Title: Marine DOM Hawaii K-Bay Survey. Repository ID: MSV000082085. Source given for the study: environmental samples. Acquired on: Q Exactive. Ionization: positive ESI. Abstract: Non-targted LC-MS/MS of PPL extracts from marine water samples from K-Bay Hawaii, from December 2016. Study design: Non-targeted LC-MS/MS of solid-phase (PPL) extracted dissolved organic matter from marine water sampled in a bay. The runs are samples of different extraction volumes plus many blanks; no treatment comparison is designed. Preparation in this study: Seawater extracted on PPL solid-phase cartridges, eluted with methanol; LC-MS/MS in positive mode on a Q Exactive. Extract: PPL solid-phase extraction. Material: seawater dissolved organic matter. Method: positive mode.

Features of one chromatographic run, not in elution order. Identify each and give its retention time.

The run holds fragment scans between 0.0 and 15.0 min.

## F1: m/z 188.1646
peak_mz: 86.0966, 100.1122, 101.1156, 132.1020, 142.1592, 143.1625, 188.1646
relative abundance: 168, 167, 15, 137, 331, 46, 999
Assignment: Assigned ions: 142.1592 C9H20N+, 132.1020 C6H14NO2+, 100.1122 C6H14N+, 86.0966 C5H12N+. Likely formula C10H21NO2 ([M+H]+, ion C10H22NO2+). Class: Carboxylic acids and derivatives. RT = 3.5 min.
Candidates for C10H21NO2 [M+H]+, with the chance of each: 2-(dibutylamino)acetic acid, CCCCN(CCCC)CC(=O)O: 0.36 | something else: 0.64

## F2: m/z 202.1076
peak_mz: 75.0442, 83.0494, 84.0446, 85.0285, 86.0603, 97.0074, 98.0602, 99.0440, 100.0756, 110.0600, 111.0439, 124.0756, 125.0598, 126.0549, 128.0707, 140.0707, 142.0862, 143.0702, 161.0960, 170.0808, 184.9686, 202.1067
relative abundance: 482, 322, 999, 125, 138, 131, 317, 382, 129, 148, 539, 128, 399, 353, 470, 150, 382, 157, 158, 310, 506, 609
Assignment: Fragments: 128.0707 C6H10NO2+, 111.0439 C6H7O2+, 84.0446 C4H6NO+, 75.0442 C3H7O2+. Composition C9H16NO4+; not identified further. RT = 1.5 min

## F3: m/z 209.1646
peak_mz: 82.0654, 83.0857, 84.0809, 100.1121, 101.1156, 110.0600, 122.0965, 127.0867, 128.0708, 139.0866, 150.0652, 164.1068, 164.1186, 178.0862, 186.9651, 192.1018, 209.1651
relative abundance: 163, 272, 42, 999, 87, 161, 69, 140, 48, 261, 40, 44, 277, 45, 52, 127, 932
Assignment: Fragments: 100.1121 C6H14N+, 83.0857 C6H11+. Composition C12H21N2O+; not identified further. RT = 2.9 min

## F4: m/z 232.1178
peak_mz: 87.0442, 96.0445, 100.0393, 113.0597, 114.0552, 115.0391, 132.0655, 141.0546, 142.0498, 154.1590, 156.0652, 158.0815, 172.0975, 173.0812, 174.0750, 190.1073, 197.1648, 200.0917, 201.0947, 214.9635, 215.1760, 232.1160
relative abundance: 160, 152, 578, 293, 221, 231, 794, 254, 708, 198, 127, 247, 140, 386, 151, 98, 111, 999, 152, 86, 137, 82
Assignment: Fragment formulas: 200.0917 C9H14NO4+, 142.0498 C6H8NO3+, 132.0655 C5H10NO3+. Likely formula C10H17NO5 ([M+H]+, ion C10H18NO5+). RT = 3.3 min

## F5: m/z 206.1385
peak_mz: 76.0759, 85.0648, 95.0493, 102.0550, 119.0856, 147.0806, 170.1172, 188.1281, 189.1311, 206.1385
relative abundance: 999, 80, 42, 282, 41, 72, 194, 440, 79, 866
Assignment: Formula C9H19NO4, ion [M+H]+. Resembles Dexpanthenol (CC(C)(CO)C(O)C(=O)NCCCO) but not peak for peak; possibly an isomer. RT = 1.9 min

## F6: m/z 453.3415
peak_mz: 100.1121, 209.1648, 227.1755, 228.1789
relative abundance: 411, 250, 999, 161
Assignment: Peaks explained: 227.1755 C12H23N2O2+, 209.1648 C12H21N2O+, 100.1121 C6H14N+. Composition C24H45N4O4+; not identified further. RT = 2.7 min

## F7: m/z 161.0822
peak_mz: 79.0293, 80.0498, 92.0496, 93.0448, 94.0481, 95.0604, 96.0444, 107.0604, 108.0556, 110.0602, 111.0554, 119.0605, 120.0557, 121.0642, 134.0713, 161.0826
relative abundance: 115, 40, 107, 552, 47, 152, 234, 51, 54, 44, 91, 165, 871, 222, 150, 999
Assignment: Composition C8H9N4+; not identified further. RT = 0.2 min

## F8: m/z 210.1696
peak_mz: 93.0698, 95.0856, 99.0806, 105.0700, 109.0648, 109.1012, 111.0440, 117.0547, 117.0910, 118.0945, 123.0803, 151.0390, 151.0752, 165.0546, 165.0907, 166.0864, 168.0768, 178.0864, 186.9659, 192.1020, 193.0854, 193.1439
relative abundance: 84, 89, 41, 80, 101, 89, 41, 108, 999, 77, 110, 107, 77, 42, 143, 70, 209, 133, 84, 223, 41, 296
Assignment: Fragment formulas: 193.1439 C9H21O4+, 117.0910 C6H13O2+, 109.0648 C7H9O+, 95.0856 C7H11+. Likely formula C9H20O4 ([M+NH4]+, ion C9H24NO4+). Class: Organooxygen compounds. RT = 3.3 min

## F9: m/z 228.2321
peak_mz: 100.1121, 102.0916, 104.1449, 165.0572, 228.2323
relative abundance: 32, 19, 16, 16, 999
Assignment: Fragment formulas: 102.0916 C5H12NO+, 100.1121 C6H14N+. Composition C14H30NO+; not identified further. RT = 0.0 min

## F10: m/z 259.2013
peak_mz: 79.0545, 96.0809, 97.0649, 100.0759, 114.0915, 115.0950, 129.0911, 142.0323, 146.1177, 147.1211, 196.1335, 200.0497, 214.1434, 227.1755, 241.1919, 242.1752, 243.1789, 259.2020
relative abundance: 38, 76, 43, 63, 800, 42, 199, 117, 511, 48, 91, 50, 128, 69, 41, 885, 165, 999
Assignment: Fragment formulas: 242.1752 C13H24NO3+, 114.0915 C6H12NO+. Likely formula C13H26N2O3 ([M+H]+, ion C13H27N2O3+). RT = 3.5 min.
Candidates for C13H26N2O3 [M+H]+, with the chance of each: methyl 6-(6-aminohexanoylamino)hexanoate, COC(=O)CCCCCNC(=O)CCCCCN (in silico): 0.12 | something else: 0.88

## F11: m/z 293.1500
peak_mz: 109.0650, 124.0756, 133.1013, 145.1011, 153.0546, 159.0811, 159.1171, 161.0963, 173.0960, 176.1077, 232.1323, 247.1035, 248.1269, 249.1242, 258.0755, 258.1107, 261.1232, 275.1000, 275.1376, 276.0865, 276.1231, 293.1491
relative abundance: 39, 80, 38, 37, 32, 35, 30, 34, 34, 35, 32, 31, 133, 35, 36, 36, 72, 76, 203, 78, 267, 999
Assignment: Fragments: 276.1231 C15H18NO4+, 275.1376 C15H19N2O3+. Best ion formula, uncertain: C15H21N2O4+. RT = 3.1 min

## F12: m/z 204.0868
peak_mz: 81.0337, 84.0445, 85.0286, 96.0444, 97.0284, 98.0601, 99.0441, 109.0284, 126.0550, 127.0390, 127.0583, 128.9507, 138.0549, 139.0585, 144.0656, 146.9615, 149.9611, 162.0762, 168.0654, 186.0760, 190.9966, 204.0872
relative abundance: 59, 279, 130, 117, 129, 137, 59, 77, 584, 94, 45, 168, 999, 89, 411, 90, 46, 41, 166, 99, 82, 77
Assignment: Assigned ions: 144.0656 C6H10NO3+, 138.0549 C7H8NO2+, 126.0550 C6H8NO2+. Composition C8H14NO5+; not identified further. May be an in-source fragment. RT = 0.9 min

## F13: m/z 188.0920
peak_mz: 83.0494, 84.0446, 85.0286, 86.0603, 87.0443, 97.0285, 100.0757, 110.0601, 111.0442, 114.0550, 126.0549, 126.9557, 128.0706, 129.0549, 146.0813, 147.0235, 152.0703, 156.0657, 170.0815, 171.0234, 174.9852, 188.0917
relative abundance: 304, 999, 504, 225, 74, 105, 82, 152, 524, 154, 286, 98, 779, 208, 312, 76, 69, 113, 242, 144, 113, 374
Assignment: Fragments: 128.0706 C6H10NO2+, 111.0442 C6H7O2+, 85.0286 C4H5O2+, 84.0446 C4H6NO+. Composition C8H14NO4+; not identified further. Class: Organooxygen compounds. RT = 0.9 min

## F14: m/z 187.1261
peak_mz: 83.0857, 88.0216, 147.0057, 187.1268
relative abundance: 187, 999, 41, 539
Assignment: Assigned ions: 88.0216 C3H6NS+, 83.0857 C6H11+. Likely formula C9H18N2S ([M+H]+, ion C9H19N2S+). RT = 0.4 min.
Candidates for C9H18N2S [M+H]+, with the chance of each: 3-cyclohexyl-1,1-dimethylthiourea, CN(C)C(=S)NC1CCCCC1: 0.18 | 3-butyl-2,3,6,7-tetrahydro-1,4-thiazepin-5-amine, CCCCC1CSCCC(N)=N1: 0.04 | something else: 0.78
